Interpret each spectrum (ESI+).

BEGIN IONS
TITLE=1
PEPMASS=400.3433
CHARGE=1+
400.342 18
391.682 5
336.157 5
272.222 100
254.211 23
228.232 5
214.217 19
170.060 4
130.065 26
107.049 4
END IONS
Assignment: The ion is C23H46NO4+. (p = 0.97). RT = 305 s.
Assigned peaks: 130.065 = C9H8N+ | 214.217 = C13H28NO+ | 228.232 = C14H30NO+ | 254.211 = C15H28NO2+ | 272.222 = C15H30NO3+ | 400.342 = C23H46NO4+ precursor

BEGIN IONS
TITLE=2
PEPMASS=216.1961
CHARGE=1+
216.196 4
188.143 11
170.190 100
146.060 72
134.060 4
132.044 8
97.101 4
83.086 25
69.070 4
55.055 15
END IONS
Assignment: C12H26NO2+; most likely C12H25NO2 as [M+H]+. No structure assigned. Class: Carboxylic acids and derivatives. (p = 0.92). RT = 263 s.
Chance of each structure for C12H25NO2 [M+H]+: 2-aminododecanoic acid, CCCCCCCCCCC(N)C(=O)O, p=0.46 | CC(C)CCCCCCCC(N)C(=O)O (in silico), p=0.08 | not listed, p=0.46
Assigned peaks: 55.055 = C4H7+ | 83.086 = C6H11+ | 170.190 = C11H24N+ | 216.196 = C12H26NO2+ precursor

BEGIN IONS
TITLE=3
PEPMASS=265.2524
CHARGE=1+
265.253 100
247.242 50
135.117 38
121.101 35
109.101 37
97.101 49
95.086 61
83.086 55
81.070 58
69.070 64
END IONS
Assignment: The ion is C18H33O+. Class: Fatty Acyls. (p = 1.00). RT = 306 s.
Assigned peaks: 69.070 = C5H9+ | 81.070 = C6H9+ | 83.086 = C6H11+ | 95.086 = C7H11+ | 97.101 = C7H13+ | 109.101 = C8H13+ | 135.117 = C10H15+ | 247.242 = C18H31+ | 265.253 = C18H33O+ precursor

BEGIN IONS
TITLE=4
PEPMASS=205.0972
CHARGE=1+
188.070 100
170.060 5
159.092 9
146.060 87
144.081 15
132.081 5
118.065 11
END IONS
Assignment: Putatively Tryptophan (C11H12N2O2, [M+H]+): NC(Cc1c[nH]c2ccccc12)C(=O)O Ambiguous: O=C(O)CNCc1c[nH]c2ccccc12 fits too. Compound class: Indoles and derivatives. RT = 284 s.
Assigned peaks: 118.065 = C8H8N+ | 132.081 = C9H10N+ | 144.081 = C10H10N+ | 146.060 = C9H8NO+ | 159.092 = C10H11N2+ | 170.060 = C11H8NO+ | 188.070 = C11H10NO2+

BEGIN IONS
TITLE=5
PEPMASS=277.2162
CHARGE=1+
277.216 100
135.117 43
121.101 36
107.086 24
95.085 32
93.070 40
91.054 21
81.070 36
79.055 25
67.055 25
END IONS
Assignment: The ion is C18H29O2+. (p = 1.00). RT = 242 s.
Assigned peaks: 67.055 = C5H7+ | 79.055 = C6H7+ | 81.070 = C6H9+ | 91.054 = C7H7+ | 93.070 = C7H9+ | 95.085 = C7H11+ | 107.086 = C8H11+ | 135.117 = C10H15+ | 277.216 = C18H29O2+ precursor

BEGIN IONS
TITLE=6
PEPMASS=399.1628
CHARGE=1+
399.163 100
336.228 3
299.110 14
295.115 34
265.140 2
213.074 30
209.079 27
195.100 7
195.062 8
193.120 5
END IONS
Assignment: C17H28NaO9+; most likely C17H28O9 as [M+Na]+. No structure assigned. Class: Carboxylic acids and derivatives. (p = 0.98). RT = 263 s.
Chance of each structure for C17H28O9 [M+Na]+: COC(=O)CC(C)OC(=O)CC(C)OC(=O)CC(C)OC(=O)CC(C)O (in silico), p=0.20 | not listed, p=0.80
Assigned peaks: 193.120 = C10H18NaO2+ | 195.062 = C8H12NaO4+ | 195.100 = C9H16NaO3+ | 209.079 = C9H14NaO4+ | 213.074 = C8H14NaO5+ | 265.140 = C13H22NaO4+ | 295.115 = C13H20NaO6+ | 299.110 = C12H20NaO7+ | 399.163 = C17H28NaO9+ precursor

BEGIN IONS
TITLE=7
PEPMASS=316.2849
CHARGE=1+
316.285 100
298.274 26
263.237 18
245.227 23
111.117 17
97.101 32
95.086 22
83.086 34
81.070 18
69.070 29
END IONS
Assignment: The ion is C18H38NO3+. (p = 1.00). RT = 262 s.
Assigned peaks: 69.070 = C5H9+ | 81.070 = C6H9+ | 83.086 = C6H11+ | 95.086 = C7H11+ | 97.101 = C7H13+ | 111.117 = C8H15+ | 245.227 = C18H29+ | 263.237 = C18H31O+ | 298.274 = C18H36NO2+ | 316.285 = C18H38NO3+ precursor

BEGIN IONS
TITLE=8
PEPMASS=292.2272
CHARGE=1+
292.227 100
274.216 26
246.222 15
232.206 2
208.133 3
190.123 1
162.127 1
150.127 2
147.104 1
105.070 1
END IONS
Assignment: C18H30NO2+; most likely C18H29NO2 as [M+H]+. No structure assigned. (p = 0.94). RT = 270 s.
Assigned peaks: 150.127 = C10H16N+ | 208.133 = C12H18NO2+ | 232.206 = C16H26N+ | 246.222 = C17H28N+ | 274.216 = C18H28NO+ | 292.227 = C18H30NO2+ precursor

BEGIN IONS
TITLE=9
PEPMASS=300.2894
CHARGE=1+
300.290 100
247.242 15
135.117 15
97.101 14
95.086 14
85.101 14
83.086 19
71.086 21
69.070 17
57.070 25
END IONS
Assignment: The ion is C18H38NO2+. (p = 1.00). RT = 306 s.
Assigned peaks: 57.070 = C4H9+ | 69.070 = C5H9+ | 71.086 = C5H11+ | 83.086 = C6H11+ | 85.101 = C6H13+ | 95.086 = C7H11+ | 97.101 = C7H13+ | 135.117 = C10H15+ | 247.242 = C18H31+ | 300.290 = C18H38NO2+ precursor

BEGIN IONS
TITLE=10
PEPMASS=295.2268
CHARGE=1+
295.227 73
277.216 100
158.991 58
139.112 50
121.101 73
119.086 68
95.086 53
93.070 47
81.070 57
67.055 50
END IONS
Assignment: The ion is C18H31O3+. (p = 1.00). RT = 300 s.
Assigned peaks: 67.055 = C5H7+ | 81.070 = C6H9+ | 93.070 = C7H9+ | 95.086 = C7H11+ | 119.086 = C9H11+ | 139.112 = C9H15O+ | 277.216 = C18H29O2+ | 295.227 = C18H31O3+ precursor

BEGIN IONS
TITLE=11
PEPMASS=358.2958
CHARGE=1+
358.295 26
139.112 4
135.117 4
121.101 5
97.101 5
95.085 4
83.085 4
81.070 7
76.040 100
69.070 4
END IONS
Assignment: The ion is C20H40NO4+. Class: Carboxylic acids and derivatives. (p = 1.00). RT = 304 s.
Assigned peaks: 69.070 = C5H9+ | 76.040 = C2H6NO2+ | 81.070 = C6H9+ | 97.101 = C7H13+ | 358.295 = C20H40NO4+ precursor

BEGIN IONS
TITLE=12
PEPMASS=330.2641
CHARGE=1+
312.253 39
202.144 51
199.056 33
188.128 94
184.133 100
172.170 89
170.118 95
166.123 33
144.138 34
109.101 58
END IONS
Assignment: C18H36NO4+; most likely C18H35NO4 as [M+H]+. No structure assigned. (p = 0.73). RT = 260 s.
Assigned peaks: 109.101 = C8H13+ | 144.138 = C8H18NO+ | 166.123 = C10H16NO+ | 170.118 = C9H16NO2+ | 172.170 = C10H22NO+ | 184.133 = C10H18NO2+ | 188.128 = C9H18NO3+ | 202.144 = C10H20NO3+ | 312.253 = C18H34NO3+

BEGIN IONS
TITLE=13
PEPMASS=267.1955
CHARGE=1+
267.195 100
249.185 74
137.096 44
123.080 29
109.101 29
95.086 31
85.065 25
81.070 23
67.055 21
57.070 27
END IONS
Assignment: The ion is C16H27O3+. (p = 1.00). RT = 290 s.
Assigned peaks: 57.070 = C4H9+ | 67.055 = C5H7+ | 81.070 = C6H9+ | 85.065 = C5H9O+ | 95.086 = C7H11+ | 109.101 = C8H13+ | 123.080 = C8H11O+ | 137.096 = C9H13O+ | 249.185 = C16H25O2+ | 267.195 = C16H27O3+ precursor

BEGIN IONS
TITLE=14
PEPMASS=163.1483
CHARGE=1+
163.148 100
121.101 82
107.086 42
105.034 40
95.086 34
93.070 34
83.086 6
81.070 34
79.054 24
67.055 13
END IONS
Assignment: The ion is C12H19+. (p = 0.99). RT = 254 s.
Assigned peaks: 67.055 = C5H7+ | 79.054 = C6H7+ | 81.070 = C6H9+ | 83.086 = C6H11+ | 93.070 = C7H9+ | 95.086 = C7H11+ | 107.086 = C8H11+ | 163.148 = C12H19+ precursor

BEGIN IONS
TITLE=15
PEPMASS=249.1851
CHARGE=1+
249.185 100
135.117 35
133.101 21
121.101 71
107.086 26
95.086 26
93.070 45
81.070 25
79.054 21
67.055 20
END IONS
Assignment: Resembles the [M+H]+ spectrum of FA 18:4 (m/z 277.2162); the precursor differs by -C2H4. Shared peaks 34, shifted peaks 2. So [M+H]+ of C16H24O2. Suggests C2H4 fewer (chain two carbons shorter). The scaffold is a hypothesis. RT = 269 s.
Assigned peaks: 67.055 = C5H7+ | 79.054 = C6H7+ | 81.070 = C6H9+ | 93.070 = C7H9+ | 95.086 = C7H11+ | 107.086 = C8H11+ | 133.101 = C10H13+ | 135.117 = C10H15+ | 249.185 = C16H25O2+ precursor

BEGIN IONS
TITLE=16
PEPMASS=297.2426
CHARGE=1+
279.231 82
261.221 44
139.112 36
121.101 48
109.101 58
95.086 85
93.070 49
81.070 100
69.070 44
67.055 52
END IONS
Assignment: The ion is C18H33O3+. (p = 1.00). RT = 271 s.
Assigned peaks: 67.055 = C5H7+ | 69.070 = C5H9+ | 81.070 = C6H9+ | 93.070 = C7H9+ | 95.086 = C7H11+ | 109.101 = C8H13+ | 139.112 = C9H15O+ | 261.221 = C18H29O+ | 279.231 = C18H31O2+

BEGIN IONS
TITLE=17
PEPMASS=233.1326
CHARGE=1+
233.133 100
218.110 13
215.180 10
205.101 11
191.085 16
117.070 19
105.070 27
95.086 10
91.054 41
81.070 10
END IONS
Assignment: The ion is C18H17+. (p = 1.00). RT = 267 s.
Assigned peaks: 81.070 = C6H9+ | 91.054 = C7H7+ | 95.086 = C7H11+ | 105.070 = C8H9+ | 117.070 = C9H9+ | 191.085 = C15H11+ | 205.101 = C16H13+ | 218.110 = C17H14+• | 233.133 = C18H17+ precursor

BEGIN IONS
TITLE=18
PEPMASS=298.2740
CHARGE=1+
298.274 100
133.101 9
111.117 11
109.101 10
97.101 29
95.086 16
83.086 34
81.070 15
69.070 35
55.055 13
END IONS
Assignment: The ion is C18H36NO2+. (p = 1.00). RT = 285 s.
Assigned peaks: 55.055 = C4H7+ | 69.070 = C5H9+ | 81.070 = C6H9+ | 83.086 = C6H11+ | 95.086 = C7H11+ | 97.101 = C7H13+ | 109.101 = C8H13+ | 111.117 = C8H15+ | 133.101 = C10H13+ | 298.274 = C18H36NO2+ precursor

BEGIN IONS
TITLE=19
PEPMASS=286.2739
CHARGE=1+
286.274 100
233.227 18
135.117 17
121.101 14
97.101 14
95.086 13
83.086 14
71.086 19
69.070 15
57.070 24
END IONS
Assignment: The ion is C17H36NO2+. Class: Fatty Acyls. (p = 0.99). RT = 291 s.
Assigned peaks: 57.070 = C4H9+ | 69.070 = C5H9+ | 71.086 = C5H11+ | 83.086 = C6H11+ | 95.086 = C7H11+ | 97.101 = C7H13+ | 135.117 = C10H15+ | 233.227 = C17H29+ | 286.274 = C17H36NO2+ precursor

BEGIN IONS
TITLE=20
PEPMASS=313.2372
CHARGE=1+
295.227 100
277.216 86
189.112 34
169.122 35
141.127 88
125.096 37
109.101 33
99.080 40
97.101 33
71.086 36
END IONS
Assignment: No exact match. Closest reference: FA 18:2;O3 ([M+H-H2O]+ 311.2217), shifted by +2.0157 (+H2). (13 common, 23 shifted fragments) That gives C18H33O4+. The scaffold is a hypothesis. RT = 288 s.
Assigned peaks: 71.086 = C5H11+ | 97.101 = C7H13+ | 99.080 = C6H11O+ | 109.101 = C8H13+ | 125.096 = C8H13O+ | 277.216 = C18H29O2+ | 295.227 = C18H31O3+

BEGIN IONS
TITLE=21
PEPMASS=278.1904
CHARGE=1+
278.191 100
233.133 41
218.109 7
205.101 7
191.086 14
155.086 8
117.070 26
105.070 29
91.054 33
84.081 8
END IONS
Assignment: Putatively Amitriptyline (C20H23N, [M+H]+): CN(C)CCC=C1c2ccccc2CCc2ccccc21. Class: Benzenoids > Dibenzocycloheptenes. RT = 267 s.
Assigned peaks: 84.081 = C5H10N+ | 91.054 = C7H7+ benzyl/tropylium | 105.070 = C8H9+ | 117.070 = C9H9+ | 155.086 = C12H11+ | 191.086 = C15H11+ | 205.101 = C16H13+ | 218.109 = C17H14+• | 233.133 = C18H17+ | 278.191 = C20H24N+ precursor

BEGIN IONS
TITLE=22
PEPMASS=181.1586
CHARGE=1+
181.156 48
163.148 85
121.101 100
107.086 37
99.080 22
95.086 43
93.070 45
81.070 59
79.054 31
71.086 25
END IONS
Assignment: The ion is C12H21O+. (p = 1.00). RT = 256 s.
Assigned peaks: 71.086 = C5H11+ | 79.054 = C6H7+ | 81.070 = C6H9+ | 93.070 = C7H9+ | 95.086 = C7H11+ | 99.080 = C6H11O+ | 107.086 = C8H11+ | 163.148 = C12H19+

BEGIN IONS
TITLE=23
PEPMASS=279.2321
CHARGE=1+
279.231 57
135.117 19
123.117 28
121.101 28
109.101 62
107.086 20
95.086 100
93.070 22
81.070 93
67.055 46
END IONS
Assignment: The ion is C18H31O2+. Class: Fatty Acyls. (p = 1.00). RT = 259 s.
Assigned peaks: 67.055 = C5H7+ | 81.070 = C6H9+ | 93.070 = C7H9+ | 95.086 = C7H11+ | 107.086 = C8H11+ | 109.101 = C8H13+ | 123.117 = C9H15+ | 135.117 = C10H15+ | 279.231 = C18H31O2+ precursor

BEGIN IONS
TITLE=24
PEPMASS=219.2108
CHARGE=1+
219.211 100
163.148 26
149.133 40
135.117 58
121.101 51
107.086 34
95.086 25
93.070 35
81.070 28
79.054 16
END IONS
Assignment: The ion is C16H27+. (p = 1.00). RT = 273 s.
Assigned peaks: 79.054 = C6H7+ | 81.070 = C6H9+ | 93.070 = C7H9+ | 95.086 = C7H11+ | 107.086 = C8H11+ | 135.117 = C10H15+ | 149.133 = C11H17+ | 163.148 = C12H19+ | 219.211 = C16H27+ precursor

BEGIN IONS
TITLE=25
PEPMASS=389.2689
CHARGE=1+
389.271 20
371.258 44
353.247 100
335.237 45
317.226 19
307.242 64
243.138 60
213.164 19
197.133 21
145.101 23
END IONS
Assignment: The ion is C24H37O4+. Class: Steroids and steroid derivatives. (p = 1.00). RT = 281 s.
Assigned peaks: 145.101 = C11H13+ | 197.133 = C15H17+ | 213.164 = C16H21+ | 243.138 = C16H19O2+ | 307.242 = C23H31+ | 317.226 = C24H29+ | 335.237 = C24H31O+ | 353.247 = C24H33O2+ | 371.258 = C24H35O3+ | 389.271 = C24H37O4+ precursor

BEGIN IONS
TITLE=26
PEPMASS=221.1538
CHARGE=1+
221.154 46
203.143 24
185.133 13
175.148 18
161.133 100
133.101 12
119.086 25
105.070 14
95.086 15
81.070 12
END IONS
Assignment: C14H21O2+; most likely C14H20O2 as [M+H]+. No structure assigned. (p = 0.85). RT = 239 s.
Assigned peaks: 81.070 = C6H9+ | 95.086 = C7H11+ | 105.070 = C8H9+ | 119.086 = C9H11+ | 133.101 = C10H13+ | 161.133 = C12H17+ | 175.148 = C13H19+ | 185.133 = C14H17+ | 203.143 = C14H19O+ | 221.154 = C14H21O2+ precursor

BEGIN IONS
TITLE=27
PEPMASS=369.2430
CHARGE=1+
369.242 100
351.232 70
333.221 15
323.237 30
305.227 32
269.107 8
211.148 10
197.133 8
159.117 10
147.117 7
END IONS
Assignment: The ion is C24H33O3+. Class: Steroids and steroid derivatives. (p = 1.00). RT = 264 s.
Assigned peaks: 147.117 = C11H15+ | 159.117 = C12H15+ | 197.133 = C15H17+ | 211.148 = C16H19+ | 305.227 = C23H29+ | 323.237 = C23H31O+ | 333.221 = C24H29O+ | 351.232 = C24H31O2+ | 369.242 = C24H33O3+ precursor

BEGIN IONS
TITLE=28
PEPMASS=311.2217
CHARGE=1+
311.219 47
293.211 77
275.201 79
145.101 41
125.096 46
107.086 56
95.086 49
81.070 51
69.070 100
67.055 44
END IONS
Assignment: The ion is C18H31O4+. Class: Fatty Acyls. (p = 1.00). RT = 267 s.
Assigned peaks: 67.055 = C5H7+ | 69.070 = C5H9+ | 81.070 = C6H9+ | 95.086 = C7H11+ | 107.086 = C8H11+ | 125.096 = C8H13O+ | 145.101 = C11H13+ | 275.201 = C18H27O2+ | 293.211 = C18H29O3+ | 311.219 = C18H31O4+ precursor

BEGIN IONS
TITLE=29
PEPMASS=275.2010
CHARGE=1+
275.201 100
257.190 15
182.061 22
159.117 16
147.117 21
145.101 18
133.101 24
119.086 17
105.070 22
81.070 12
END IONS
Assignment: The ion is C18H27O2+. Class: Fatty Acyls. (p = 1.00). RT = 246 s.
Assigned peaks: 81.070 = C6H9+ | 105.070 = C8H9+ | 119.086 = C9H11+ | 133.101 = C10H13+ | 145.101 = C11H13+ | 147.117 = C11H15+ | 159.117 = C12H15+ | 257.190 = C18H25O+ | 275.201 = C18H27O2+ precursor

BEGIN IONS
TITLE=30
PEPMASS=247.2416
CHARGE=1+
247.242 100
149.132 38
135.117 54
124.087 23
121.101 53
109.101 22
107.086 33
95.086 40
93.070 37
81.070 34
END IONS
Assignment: The ion is C18H31+. (p = 1.00). RT = 307 s.
Assigned peaks: 81.070 = C6H9+ | 93.070 = C7H9+ | 95.086 = C7H11+ | 107.086 = C8H11+ | 109.101 = C8H13+ | 135.117 = C10H15+ | 149.132 = C11H17+ | 247.242 = C18H31+ precursor

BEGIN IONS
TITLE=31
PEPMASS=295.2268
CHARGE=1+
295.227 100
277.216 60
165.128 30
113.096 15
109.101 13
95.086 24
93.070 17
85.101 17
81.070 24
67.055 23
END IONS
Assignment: The ion is C18H31O3+. (p = 1.00). RT = 253 s.
Assigned peaks: 67.055 = C5H7+ | 81.070 = C6H9+ | 85.101 = C6H13+ | 93.070 = C7H9+ | 95.086 = C7H11+ | 109.101 = C8H13+ | 113.096 = C7H13O+ | 165.128 = C11H17O+ | 277.216 = C18H29O2+ | 295.227 = C18H31O3+ precursor

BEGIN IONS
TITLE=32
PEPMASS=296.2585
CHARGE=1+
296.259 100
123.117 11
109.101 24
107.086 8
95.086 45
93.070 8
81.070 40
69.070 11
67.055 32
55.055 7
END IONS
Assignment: The ion is C18H34NO2+. (p = 1.00). RT = 277 s.
Assigned peaks: 55.055 = C4H7+ | 67.055 = C5H7+ | 69.070 = C5H9+ | 81.070 = C6H9+ | 93.070 = C7H9+ | 95.086 = C7H11+ | 107.086 = C8H11+ | 109.101 = C8H13+ | 123.117 = C9H15+ | 296.259 = C18H34NO2+ precursor

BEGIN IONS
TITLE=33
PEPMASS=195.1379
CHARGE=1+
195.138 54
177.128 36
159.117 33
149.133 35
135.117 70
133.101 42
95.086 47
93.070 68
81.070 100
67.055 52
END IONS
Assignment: The ion is C12H19O2+. (p = 1.00). RT = 265 s.
Assigned peaks: 67.055 = C5H7+ | 81.070 = C6H9+ | 93.070 = C7H9+ | 95.086 = C7H11+ | 133.101 = C10H13+ | 135.117 = C10H15+ | 149.133 = C11H17+ | 159.117 = C12H15+ | 177.128 = C12H17O+ | 195.138 = C12H19O2+ precursor

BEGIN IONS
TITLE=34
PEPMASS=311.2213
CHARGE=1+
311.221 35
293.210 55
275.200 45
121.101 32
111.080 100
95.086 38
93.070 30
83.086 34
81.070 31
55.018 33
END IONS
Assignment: The ion is C18H31O4+. (p = 1.00). RT = 290 s.
Assigned peaks: 55.018 = C3H3O+ | 81.070 = C6H9+ | 83.086 = C6H11+ | 93.070 = C7H9+ | 95.086 = C7H11+ | 111.080 = C7H11O+ | 275.200 = C18H27O2+ | 293.210 = C18H29O3+ | 311.221 = C18H31O4+ precursor

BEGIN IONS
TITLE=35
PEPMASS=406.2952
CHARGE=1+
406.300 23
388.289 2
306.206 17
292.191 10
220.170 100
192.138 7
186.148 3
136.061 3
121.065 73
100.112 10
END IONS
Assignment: Tentative composition C24H40NO4+. (p = 0.89). RT = 270 s.
Assigned peaks: 100.112 = C6H14N+ | 121.065 = C8H9O+ | 192.138 = C12H18NO+ | 220.170 = C14H22NO+ | 292.191 = C17H26NO3+ | 306.206 = C18H28NO3+

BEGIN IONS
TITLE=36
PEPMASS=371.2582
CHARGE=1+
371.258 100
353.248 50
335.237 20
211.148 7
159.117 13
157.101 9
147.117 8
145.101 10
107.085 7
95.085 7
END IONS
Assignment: The ion is C24H35O3+. Class: Steroids and steroid derivatives. (p = 1.00). RT = 295 s.
Assigned peaks: 95.085 = C7H11+ | 107.085 = C8H11+ | 145.101 = C11H13+ | 147.117 = C11H15+ | 157.101 = C12H13+ | 159.117 = C12H15+ | 211.148 = C16H19+ | 335.237 = C24H31O+ | 353.248 = C24H33O2+ | 371.258 = C24H35O3+ precursor

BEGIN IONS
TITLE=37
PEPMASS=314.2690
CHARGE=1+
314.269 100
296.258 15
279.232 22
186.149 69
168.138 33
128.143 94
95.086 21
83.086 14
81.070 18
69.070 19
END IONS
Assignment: The ion is C18H36NO3+. (p = 0.95). RT = 275 s.
Assigned peaks: 69.070 = C5H9+ | 81.070 = C6H9+ | 83.086 = C6H11+ | 95.086 = C7H11+ | 128.143 = C8H18N+ | 168.138 = C10H18NO+ | 186.149 = C10H20NO2+ | 279.232 = C18H31O2+ | 296.258 = C18H34NO2+ | 314.269 = C18H36NO3+ precursor

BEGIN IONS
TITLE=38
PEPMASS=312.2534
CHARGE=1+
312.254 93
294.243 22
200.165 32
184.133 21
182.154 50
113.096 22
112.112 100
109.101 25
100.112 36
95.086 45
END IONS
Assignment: The ion is C18H34NO3+. (p = 0.94). RT = 256 s.
Assigned peaks: 95.086 = C7H11+ | 100.112 = C6H14N+ | 109.101 = C8H13+ | 112.112 = C7H14N+ | 113.096 = C7H13O+ | 182.154 = C11H20NO+ | 184.133 = C10H18NO2+ | 200.165 = C11H22NO2+ | 294.243 = C18H32NO2+ | 312.254 = C18H34NO3+ precursor

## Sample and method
Source given for the study: environmental samples
Mass spectrometer: Q Exactive
Method: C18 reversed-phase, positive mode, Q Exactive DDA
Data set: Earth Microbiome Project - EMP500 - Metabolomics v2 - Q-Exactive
